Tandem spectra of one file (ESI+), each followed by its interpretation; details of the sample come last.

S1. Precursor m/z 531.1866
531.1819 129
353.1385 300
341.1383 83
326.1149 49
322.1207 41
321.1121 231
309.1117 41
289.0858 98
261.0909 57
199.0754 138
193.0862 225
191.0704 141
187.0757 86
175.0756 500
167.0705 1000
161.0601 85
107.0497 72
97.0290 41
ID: Best ion formula, uncertain: C27H31O11+. Retention 293 s.
Peak assignments: 531.1819 C27H31O11+ (precursor) | 353.1385 C21H21O5+ | 341.1383 C20H21O5+ | 321.1121 C20H17O4+ | 309.1117 C19H17O4+ | 289.0858 C19H13O3+ | 261.0909 C18H13O2+ | 199.0754 C13H11O2+ | 193.0862 C11H13O3+ | 191.0704 C11H11O3+ | 187.0757 C12H11O2+ | 175.0756 C11H11O2+ | 167.0705 C9H11O3+ | 161.0601 C10H9O2+ | 107.0497 C7H7O+ | 97.0290 C5H5O2+

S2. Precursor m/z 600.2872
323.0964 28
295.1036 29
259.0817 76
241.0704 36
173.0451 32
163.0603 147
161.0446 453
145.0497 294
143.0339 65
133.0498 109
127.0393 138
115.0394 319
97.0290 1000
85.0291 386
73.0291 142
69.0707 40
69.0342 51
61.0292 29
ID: Ion C25H46NO15+, likely [M+NH4]+ of C25H42O15; structure open. Retention 291 s.
Peak assignments: 259.0817 C11H15O7+ | 163.0603 C6H11O5+ | 161.0446 C6H9O5+ | 145.0497 C6H9O4+ | 143.0339 C6H7O4+ | 133.0498 C5H9O4+ | 127.0393 C6H7O3+ | 115.0394 C5H7O3+ | 97.0290 C5H5O2+ | 85.0291 C4H5O2+ | 73.0291 C3H5O2+ | 69.0707 C5H9+ | 69.0342 C4H5O+

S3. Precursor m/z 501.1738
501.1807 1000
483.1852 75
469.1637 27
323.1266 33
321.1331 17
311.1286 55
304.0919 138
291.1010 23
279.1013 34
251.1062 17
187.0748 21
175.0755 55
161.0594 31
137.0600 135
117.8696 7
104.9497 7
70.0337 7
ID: Unknown. Retention 270 s.

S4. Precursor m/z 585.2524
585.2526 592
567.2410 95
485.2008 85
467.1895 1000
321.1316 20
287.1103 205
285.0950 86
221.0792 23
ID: Ion C26H42NaO13+, likely [M+Na]+ of C26H42O13; structure open. Class: Prenol lipids. Retention 257 s.
Peak assignments: 585.2526 C26H42NaO13+ (precursor) | 567.2410 C26H40NaO12+ (loss of H2O) | 287.1103 C11H20NaO7+ | 285.0950 C11H18NaO7+

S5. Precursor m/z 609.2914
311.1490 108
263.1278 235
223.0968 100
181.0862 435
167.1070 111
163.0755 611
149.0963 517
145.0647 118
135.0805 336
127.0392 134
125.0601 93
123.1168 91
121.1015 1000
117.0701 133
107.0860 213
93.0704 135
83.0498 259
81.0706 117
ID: Ion formula C31H45O12+; adduct and structure open. Retention 318 s.
Peak assignments: 311.1490 C16H23O6+ | 263.1278 C15H19O4+ | 223.0968 C12H15O4+ | 181.0862 C10H13O3+ | 167.1070 C10H15O2+ | 163.0755 C10H11O2+ | 149.0963 C10H13O+ | 145.0647 C10H9O+ | 135.0805 C9H11O+ | 127.0392 C6H7O3+ | 125.0601 C7H9O2+ | 123.1168 C9H15+ | 121.1015 C9H13+ | 117.0701 C9H9+ | 107.0860 C8H11+ | 93.0704 C7H9+ | 83.0498 C5H7O+ | 81.0706 C6H9+

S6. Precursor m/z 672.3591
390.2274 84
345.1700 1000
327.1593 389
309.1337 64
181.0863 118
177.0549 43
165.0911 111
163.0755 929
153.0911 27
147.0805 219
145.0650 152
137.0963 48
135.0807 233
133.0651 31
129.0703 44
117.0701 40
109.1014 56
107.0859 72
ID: Ion C33H54NO13+, likely [M+NH4]+ of C33H50O13; structure open. Retention 311 s.
Peak assignments: 390.2274 C22H32NO5+ | 345.1700 C20H25O5+ | 327.1593 C20H23O4+ | 309.1337 C16H21O6+ | 181.0863 C10H13O3+ | 177.0549 C10H9O3+ | 165.0911 C10H13O2+ | 163.0755 C10H11O2+ | 147.0805 C10H11O+ | 145.0650 C10H9O+ | 137.0963 C9H13O+ | 135.0807 C9H11O+ | 129.0703 C10H9+ | 117.0701 C9H9+ | 109.1014 C8H13+ | 107.0859 C8H11+

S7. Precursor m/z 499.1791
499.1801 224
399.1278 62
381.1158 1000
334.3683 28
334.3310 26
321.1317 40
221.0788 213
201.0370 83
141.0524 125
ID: Ion C21H32NaO12+, likely [M+Na]+ of C21H32O12; structure open. Class: Prenol lipids. Retention 212 s.
Peak assignments: 499.1801 C21H32NaO12+ (precursor) | 381.1158 C16H22NaO9+ | 321.1317 C15H22NaO6+ | 221.0788 C10H14NaO4+ | 201.0370 C6H10NaO6+ | 141.0524 C5H10NaO3+

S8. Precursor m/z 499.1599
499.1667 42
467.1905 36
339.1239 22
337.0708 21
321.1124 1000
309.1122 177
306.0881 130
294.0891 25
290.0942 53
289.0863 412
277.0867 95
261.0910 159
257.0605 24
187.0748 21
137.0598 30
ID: Ion formula C26H27O10+; adduct and structure open. This ion alone may not settle the call. Retention 303 s.
Peak assignments: 321.1124 C20H17O4+ | 309.1122 C19H17O4+ | 306.0881 C19H14O4+• | 289.0863 C19H13O3+ | 277.0867 C18H13O3+ | 261.0910 C18H13O2+

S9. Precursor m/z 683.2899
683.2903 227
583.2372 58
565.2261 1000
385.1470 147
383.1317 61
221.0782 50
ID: No confident match or formula. Retention 253 s.

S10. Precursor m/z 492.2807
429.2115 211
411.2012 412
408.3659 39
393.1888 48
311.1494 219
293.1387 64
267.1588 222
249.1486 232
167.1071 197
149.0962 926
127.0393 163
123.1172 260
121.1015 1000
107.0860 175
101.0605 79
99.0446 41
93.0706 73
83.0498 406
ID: Ion C23H42NO10+, likely [M+NH4]+ of C23H38O10; structure open. Retention 305 s.
Peak assignments: 429.2115 C21H33O9+ (loss of C2H9NO) | 411.2012 C21H31O8+ (loss of C2H11NO2) | 267.1588 C15H23O4+ | 249.1486 C15H21O3+ | 167.1071 C10H15O2+ | 149.0962 C10H13O+ | 127.0393 C6H7O3+ | 123.1172 C9H15+ | 121.1015 C9H13+ | 107.0860 C8H11+ | 101.0605 C5H9O2+ | 99.0446 C5H7O2+ | 93.0706 C7H9+ | 83.0498 C5H7O+

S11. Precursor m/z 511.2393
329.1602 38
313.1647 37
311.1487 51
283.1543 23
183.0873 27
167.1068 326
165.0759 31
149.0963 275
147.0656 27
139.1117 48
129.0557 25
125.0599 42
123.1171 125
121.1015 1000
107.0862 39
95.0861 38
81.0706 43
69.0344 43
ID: Ion C22H39O13+, likely [M+H]+ of C22H38O13; structure open. Retention 246 s.
Peak assignments: 167.1068 C10H15O2+ | 149.0963 C10H13O+ | 139.1117 C9H15O+ | 125.0599 C7H9O2+ | 123.1171 C9H15+ | 121.1015 C9H13+ | 81.0706 C6H9+ | 69.0344 C4H5O+

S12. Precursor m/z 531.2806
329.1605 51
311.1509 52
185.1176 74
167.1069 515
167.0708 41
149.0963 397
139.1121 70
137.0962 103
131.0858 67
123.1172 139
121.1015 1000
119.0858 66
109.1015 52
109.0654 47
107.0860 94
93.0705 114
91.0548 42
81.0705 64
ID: Ion formula C26H43O11+; adduct and structure open. Retention 281 s.
Peak assignments: 329.1605 C16H25O7+ | 185.1176 C10H17O3+ | 167.1069 C10H15O2+ | 167.0708 C9H11O3+ | 149.0963 C10H13O+ | 139.1121 C9H15O+ | 137.0962 C9H13O+ | 131.0858 C10H11+ | 123.1172 C9H15+ | 121.1015 C9H13+ | 119.0858 C9H11+ | 109.1015 C8H13+ | 109.0654 C7H9O+ | 107.0860 C8H11+ | 93.0705 C7H9+ | 91.0548 C7H7+ | 81.0705 C6H9+

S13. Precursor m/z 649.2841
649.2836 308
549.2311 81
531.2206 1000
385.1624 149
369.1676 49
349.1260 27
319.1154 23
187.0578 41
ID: Ion C31H46NaO13+, likely [M+Na]+ of C31H46O13; structure open. Retention 311 s.
Peak assignments: 649.2836 C31H46NaO13+ (precursor) | 385.1624 C20H26NaO6+ | 369.1676 C20H26NaO5+ | 187.0578 C6H12NaO5+

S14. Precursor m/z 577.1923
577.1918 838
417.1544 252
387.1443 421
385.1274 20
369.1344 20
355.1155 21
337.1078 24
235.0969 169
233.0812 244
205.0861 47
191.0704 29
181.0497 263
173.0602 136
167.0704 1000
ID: Best ion formula, uncertain: C28H33O13+. Retention 274 s.
Peak assignments: 577.1918 C28H33O13+ (precursor) | 417.1544 C22H25O8+ | 387.1443 C21H23O7+ | 235.0969 C13H15O4+ | 233.0812 C13H13O4+ | 205.0861 C12H13O3+ | 181.0497 C9H9O4+ | 173.0602 C11H9O2+ | 167.0704 C9H11O3+

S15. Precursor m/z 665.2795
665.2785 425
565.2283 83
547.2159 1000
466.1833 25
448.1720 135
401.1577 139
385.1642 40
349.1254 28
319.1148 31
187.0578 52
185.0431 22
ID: Ion C31H46NaO14+, likely [M+Na]+ of C31H46O14; structure open. Class: Prenol lipids. Retention 275 s.
Peak assignments: 665.2785 C31H46NaO14+ (precursor) | 401.1577 C20H26NaO7+ | 187.0578 C6H12NaO5+

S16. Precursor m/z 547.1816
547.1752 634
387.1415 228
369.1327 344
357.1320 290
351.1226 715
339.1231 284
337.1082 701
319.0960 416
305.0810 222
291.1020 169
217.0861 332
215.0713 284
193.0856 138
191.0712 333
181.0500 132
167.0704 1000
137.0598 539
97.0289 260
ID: No annotation. Retention 272 s.

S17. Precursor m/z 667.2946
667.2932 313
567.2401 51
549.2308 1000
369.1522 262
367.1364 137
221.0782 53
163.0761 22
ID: Ion C31H48NaO14+, likely [M+Na]+ of C31H48O14; structure open. Class: Prenol lipids. Retention 310 s.
Peak assignments: 667.2932 C31H48NaO14+ (precursor) | 567.2401 C26H40NaO12+ | 369.1522 C16H26NaO8+ | 367.1364 C16H24NaO8+ | 221.0782 C10H14NaO4+

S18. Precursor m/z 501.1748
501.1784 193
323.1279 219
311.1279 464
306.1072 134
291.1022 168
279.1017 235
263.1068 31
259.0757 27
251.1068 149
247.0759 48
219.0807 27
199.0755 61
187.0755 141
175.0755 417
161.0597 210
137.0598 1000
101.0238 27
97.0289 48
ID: Ion formula C26H29O10+; adduct and structure open. Retention 276 s.
Peak assignments: 501.1784 C26H29O10+ (precursor) | 323.1279 C20H19O4+ | 311.1279 C19H19O4+ | 291.1022 C19H15O3+ | 279.1017 C18H15O3+ | 251.1068 C17H15O2+ | 247.0759 C17H11O2+ | 199.0755 C13H11O2+ | 187.0755 C12H11O2+ | 175.0755 C11H11O2+ | 161.0597 C10H9O2+ | 137.0598 C8H9O2+ | 97.0289 C5H5O2+

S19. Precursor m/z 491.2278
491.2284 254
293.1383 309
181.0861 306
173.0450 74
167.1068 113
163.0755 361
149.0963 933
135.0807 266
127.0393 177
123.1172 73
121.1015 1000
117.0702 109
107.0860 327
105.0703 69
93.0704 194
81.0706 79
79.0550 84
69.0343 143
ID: Ion formula C26H35O9+; adduct and structure open. Retention 287 s.
Peak assignments: 491.2284 C26H35O9+ (precursor) | 293.1383 C16H21O5+ | 181.0861 C10H13O3+ | 173.0450 C7H9O5+ | 167.1068 C10H15O2+ | 163.0755 C10H11O2+ | 149.0963 C10H13O+ | 135.0807 C9H11O+ | 127.0393 C6H7O3+ | 123.1172 C9H15+ | 121.1015 C9H13+ | 117.0702 C9H9+ | 107.0860 C8H11+ | 105.0703 C8H9+ | 93.0704 C7H9+ | 81.0706 C6H9+ | 79.0550 C6H7+ | 69.0343 C4H5O+

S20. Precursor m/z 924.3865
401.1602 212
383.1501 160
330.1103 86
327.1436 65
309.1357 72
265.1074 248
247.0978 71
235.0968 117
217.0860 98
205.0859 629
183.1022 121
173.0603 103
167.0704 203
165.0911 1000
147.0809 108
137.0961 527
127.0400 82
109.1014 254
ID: Ion C44H62NO20+, likely [M+NH4]+ of C44H58O20; structure open. Retention 312 s.
Peak assignments: 401.1602 C22H25O7+ | 383.1501 C22H23O6+ | 327.1436 C16H23O7+ | 265.1074 C14H17O5+ | 247.0978 C14H15O4+ | 235.0968 C13H15O4+ | 217.0860 C13H13O3+ | 205.0859 C12H13O3+ | 183.1022 C10H15O3+ | 173.0603 C11H9O2+ | 167.0704 C9H11O3+ | 165.0911 C10H13O2+ | 147.0809 C10H11O+ | 137.0961 C9H13O+ | 127.0400 C6H7O3+ | 109.1014 C8H13+

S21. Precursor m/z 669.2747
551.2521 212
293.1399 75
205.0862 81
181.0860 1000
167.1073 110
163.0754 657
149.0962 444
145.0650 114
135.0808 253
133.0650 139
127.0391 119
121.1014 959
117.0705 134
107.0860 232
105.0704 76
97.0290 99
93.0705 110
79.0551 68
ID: Ion formula C32H45O15+; adduct and structure open. Retention 269 s.
Peak assignments: 551.2521 C28H39O11+ | 293.1399 C16H21O5+ | 205.0862 C12H13O3+ | 181.0860 C10H13O3+ | 167.1073 C10H15O2+ | 163.0754 C10H11O2+ | 149.0962 C10H13O+ | 145.0650 C10H9O+ | 135.0808 C9H11O+ | 133.0650 C9H9O+ | 127.0391 C6H7O3+ | 121.1014 C9H13+ | 117.0705 C9H9+ | 107.0860 C8H11+ | 105.0704 C8H9+ | 97.0290 C5H5O2+ | 93.0705 C7H9+ | 79.0551 C6H7+

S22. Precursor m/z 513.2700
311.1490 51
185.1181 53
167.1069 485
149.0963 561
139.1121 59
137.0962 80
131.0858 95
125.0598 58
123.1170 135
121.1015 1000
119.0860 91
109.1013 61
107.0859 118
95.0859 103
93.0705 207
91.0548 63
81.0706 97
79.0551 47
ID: Ion formula C26H41O10+; adduct and structure open. Retention 282 s.
Peak assignments: 311.1490 C16H23O6+ | 185.1181 C10H17O3+ | 167.1069 C10H15O2+ | 149.0963 C10H13O+ | 139.1121 C9H15O+ | 137.0962 C9H13O+ | 131.0858 C10H11+ | 125.0598 C7H9O2+ | 123.1170 C9H15+ | 121.1015 C9H13+ | 119.0860 C9H11+ | 109.1013 C8H13+ | 107.0859 C8H11+ | 95.0859 C7H11+ | 93.0705 C7H9+ | 91.0548 C7H7+ | 81.0706 C6H9+ | 79.0551 C6H7+

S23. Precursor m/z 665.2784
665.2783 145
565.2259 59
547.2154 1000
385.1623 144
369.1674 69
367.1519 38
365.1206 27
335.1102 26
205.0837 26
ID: Ion C31H46NaO14+, likely [M+Na]+ of C31H46O14; structure open. Class: Prenol lipids. Retention 306 s.
Peak assignments: 665.2783 C31H46NaO14+ (precursor) | 385.1623 C20H26NaO6+ | 369.1674 C20H26NaO5+

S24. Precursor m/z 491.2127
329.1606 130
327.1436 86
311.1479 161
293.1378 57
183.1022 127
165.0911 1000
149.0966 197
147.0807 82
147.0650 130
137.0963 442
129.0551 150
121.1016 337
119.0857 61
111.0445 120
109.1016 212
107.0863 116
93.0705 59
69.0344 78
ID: Ion C22H35O12+, likely [M+H]+ of C22H34O12; structure open. Retention 256 s.
Peak assignments: 329.1606 C16H25O7+ | 327.1436 C16H23O7+ | 311.1479 C16H23O6+ | 293.1378 C16H21O5+ | 183.1022 C10H15O3+ | 165.0911 C10H13O2+ | 149.0966 C10H13O+ | 147.0807 C10H11O+ | 147.0650 C6H11O4+ | 137.0963 C9H13O+ | 129.0551 C6H9O3+ | 121.1016 C9H13+ | 119.0857 C9H11+ | 111.0445 C6H7O2+ | 109.1016 C8H13+ | 107.0863 C8H11+ | 93.0705 C7H9+ | 69.0344 C4H5O+

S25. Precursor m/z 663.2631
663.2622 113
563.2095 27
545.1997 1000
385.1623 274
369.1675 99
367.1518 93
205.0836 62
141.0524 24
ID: Ion C31H44NaO14+, likely [M+Na]+ of C31H44O14; structure open. Retention 320 s.
Peak assignments: 663.2622 C31H44NaO14+ (precursor) | 385.1623 C20H26NaO6+ | 369.1675 C20H26NaO5+ | 367.1518 C20H24NaO5+ | 205.0836 C10H14NaO3+

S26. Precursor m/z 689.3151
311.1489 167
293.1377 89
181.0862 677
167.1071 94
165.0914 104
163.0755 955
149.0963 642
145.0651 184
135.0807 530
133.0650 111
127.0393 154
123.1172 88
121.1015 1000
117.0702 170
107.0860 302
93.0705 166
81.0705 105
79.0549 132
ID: Ion formula C36H49O13+; adduct and structure open. Retention 287 s.
Peak assignments: 311.1489 C16H23O6+ | 293.1377 C16H21O5+ | 181.0862 C10H13O3+ | 167.1071 C10H15O2+ | 165.0914 C10H13O2+ | 163.0755 C10H11O2+ | 149.0963 C10H13O+ | 145.0651 C10H9O+ | 135.0807 C9H11O+ | 133.0650 C9H9O+ | 127.0393 C6H7O3+ | 123.1172 C9H15+ | 121.1015 C9H13+ | 117.0702 C9H9+ | 107.0860 C8H11+ | 93.0705 C7H9+ | 81.0705 C6H9+ | 79.0549 C6H7+

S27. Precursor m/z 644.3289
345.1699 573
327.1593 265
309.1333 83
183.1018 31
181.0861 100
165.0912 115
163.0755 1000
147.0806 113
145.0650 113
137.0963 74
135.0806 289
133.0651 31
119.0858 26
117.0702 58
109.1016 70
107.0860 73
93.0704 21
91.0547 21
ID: Ion C31H50NO13+, likely [M+NH4]+ of C31H46O13; structure open. Retention 312 s.
Peak assignments: 345.1699 C20H25O5+ | 327.1593 C20H23O4+ | 309.1333 C16H21O6+ | 181.0861 C10H13O3+ | 165.0912 C10H13O2+ | 163.0755 C10H11O2+ | 147.0806 C10H11O+ | 145.0650 C10H9O+ | 137.0963 C9H13O+ | 135.0806 C9H11O+ | 117.0702 C9H9+ | 109.1016 C8H13+ | 107.0860 C8H11+

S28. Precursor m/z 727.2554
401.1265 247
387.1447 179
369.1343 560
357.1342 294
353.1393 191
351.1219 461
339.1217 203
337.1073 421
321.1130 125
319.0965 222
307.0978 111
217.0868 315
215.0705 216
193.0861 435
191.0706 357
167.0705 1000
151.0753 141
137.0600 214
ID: Ion formula C37H43O15+; adduct and structure open. Retention 309 s.
Peak assignments: 387.1447 C21H23O7+ | 369.1343 C21H21O6+ | 357.1342 C20H21O6+ | 353.1393 C21H21O5+ | 351.1219 C21H19O5+ | 339.1217 C20H19O5+ | 337.1073 C20H17O5+ | 321.1130 C20H17O4+ | 319.0965 C20H15O4+ | 307.0978 C19H15O4+ | 217.0868 C13H13O3+ | 215.0705 C13H11O3+ | 193.0861 C11H13O3+ | 191.0706 C11H11O3+ | 167.0705 C9H11O3+ | 151.0753 C9H11O2+ | 137.0600 C8H9O2+

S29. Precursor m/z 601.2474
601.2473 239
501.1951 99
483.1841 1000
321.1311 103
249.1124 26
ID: Ion C26H42NaO14+, likely [M+Na]+ of C26H42O14; structure open. Class: Prenol lipids. Retention 252 s.
Peak assignments: 601.2473 C26H42NaO14+ (precursor) | 321.1311 C15H22NaO6+

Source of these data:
Organism or sample type: Penstemon hirsutus
Mass spectrometer: Orbitrap Fusion
Setting: botanical garden, adult live plants
Material: stem
Data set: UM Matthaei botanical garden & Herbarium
